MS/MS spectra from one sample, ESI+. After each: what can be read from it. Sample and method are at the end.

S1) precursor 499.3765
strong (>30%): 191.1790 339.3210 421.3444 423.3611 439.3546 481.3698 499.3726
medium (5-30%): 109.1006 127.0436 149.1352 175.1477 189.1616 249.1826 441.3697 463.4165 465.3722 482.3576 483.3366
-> Ion formula C32H51O4+; adduct and structure open. This ion alone may not settle the call. Confidence 0.93. Retention time: 844 s.
Fragment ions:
- 499.3726: C32H51O4+ (precursor)
- 441.3697: C30H49O2+
- 439.3546: C30H47O2+
- 423.3611: C30H47O+
- 421.3444: C30H45O+
- 249.1826: C16H25O2+
- 189.1616: C14H21+
- 175.1477: C13H19+
- 109.1006: C8H13+

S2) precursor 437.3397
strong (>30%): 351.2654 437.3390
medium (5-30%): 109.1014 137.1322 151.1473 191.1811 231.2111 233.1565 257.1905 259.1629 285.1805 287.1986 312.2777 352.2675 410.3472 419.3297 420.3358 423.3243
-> Ion formula C30H45O2+; adduct and structure open. Confidence 1.00. Retention time: 841 s.
Fragment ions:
- 437.3390: C30H45O2+ (precursor)
- 423.3243: C29H43O2+
- 420.3358: C30H44O+•
- 419.3297: C30H43O+
- 351.2654: C25H35O+
- 312.2777: C23H36+•
- 287.1986: C19H27O2+
- 151.1473: C11H19+
- 137.1322: C10H17+
- 109.1014: C8H13+

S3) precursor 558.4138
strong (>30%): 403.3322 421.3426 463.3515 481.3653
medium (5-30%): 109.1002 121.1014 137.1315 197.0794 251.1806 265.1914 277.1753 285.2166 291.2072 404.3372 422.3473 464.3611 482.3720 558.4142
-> Ion C34H56NO5+, likely [M+NH4]+ of C34H52O5; structure open. Confidence 0.94. Retention time: 839 s.
Fragment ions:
- 558.4142: C34H56NO5+ (precursor)
- 482.3720: C32H50O3+•
- 481.3653: C32H49O3+
- 421.3426: C30H45O+
- 197.0794: C10H13O4+
- 137.1315: C10H17+
- 109.1002: C8H13+

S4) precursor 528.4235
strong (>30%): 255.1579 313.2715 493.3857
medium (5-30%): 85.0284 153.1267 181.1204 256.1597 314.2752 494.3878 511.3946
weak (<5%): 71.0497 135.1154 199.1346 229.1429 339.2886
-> Ion formula C30H58NO6+; adduct and structure open. Class: Glycerolipids. Confidence 0.99. Retention time: 845 s.
Fragment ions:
- 511.3946: C30H55O6+
- 493.3857: C30H53O5+
- 313.2715: C19H37O3+
- 255.1579: C14H23O4+
- 181.1204: C11H17O2+
- 153.1267: C10H17O+
- 85.0284: C4H5O2+

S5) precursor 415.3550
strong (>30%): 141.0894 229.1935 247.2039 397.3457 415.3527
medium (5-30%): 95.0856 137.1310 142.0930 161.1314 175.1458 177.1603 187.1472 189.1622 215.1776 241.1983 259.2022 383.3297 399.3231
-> Ion formula C28H47O2+; adduct and structure open. Confidence 1.00. Retention time: 827 s.
Fragment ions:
- 415.3527: C28H47O2+ (precursor)
- 399.3231: C27H43O2+
- 397.3457: C28H45O+
- 383.3297: C27H43O+
- 247.2039: C17H27O+
- 229.1935: C17H25+
- 215.1776: C16H23+
- 189.1622: C14H21+
- 187.1472: C14H19+
- 161.1314: C12H17+
- 141.0894: C8H13O2+
- 137.1310: C10H17+
- 95.0856: C7H11+

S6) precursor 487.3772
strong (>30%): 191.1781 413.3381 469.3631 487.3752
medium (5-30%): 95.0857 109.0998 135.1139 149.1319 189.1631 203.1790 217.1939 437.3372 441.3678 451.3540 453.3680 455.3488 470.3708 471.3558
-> Tentative composition C31H51O4+. Confidence 0.81. Retention time: 829 s.
Fragment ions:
- 487.3752: C31H51O4+ (precursor)
- 470.3708: C31H50O3+•
- 469.3631: C31H49O3+
- 455.3488: C30H47O3+
- 451.3540: C31H47O2+
- 441.3678: C30H49O2+
- 437.3372: C30H45O2+
- 413.3381: C28H45O2+
- 217.1939: C16H25+
- 203.1790: C15H23+
- 189.1631: C14H21+
- 109.0998: C8H13+
- 95.0857: C7H11+

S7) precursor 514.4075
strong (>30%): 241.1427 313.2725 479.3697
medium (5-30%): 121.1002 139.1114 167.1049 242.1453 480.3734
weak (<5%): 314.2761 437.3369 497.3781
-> Ion formula C29H56NO6+; adduct and structure open. Confidence 0.99. Retention time: 833 s.
Fragment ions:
- 497.3781: C29H53O6+
- 479.3697: C29H51O5+
- 313.2725: C19H37O3+
- 241.1427: C13H21O4+
- 167.1049: C10H15O2+
- 139.1114: C9H15O+

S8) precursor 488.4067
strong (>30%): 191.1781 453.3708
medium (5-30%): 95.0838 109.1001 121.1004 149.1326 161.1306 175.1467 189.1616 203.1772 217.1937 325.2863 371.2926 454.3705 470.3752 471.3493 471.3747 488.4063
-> Ion C31H54NO3+, likely [M+NH4]+ of C31H50O3; structure open. Confidence 0.97. Retention time: 837 s.
Fragment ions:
- 488.4063: C31H54NO3+ (precursor)
- 453.3708: C31H49O2+
- 371.2926: C25H39O2+
- 325.2863: C24H37+
- 217.1937: C16H25+
- 203.1772: C15H23+
- 189.1616: C14H21+
- 175.1467: C13H19+
- 161.1306: C12H17+
- 109.1001: C8H13+

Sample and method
Species: Euphorbia abdelkuri
Instrument: maXis
Extract: ethyl acetate then acetonitrile
Setting: botanical garden greenhouse
Material: whole plant, pooled specimens
Method: LC-MS/MS reverse phase C18, ESI positive, qTOF maXis II
Project: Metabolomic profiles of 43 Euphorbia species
Keywords: Euphorbia, LC-MS
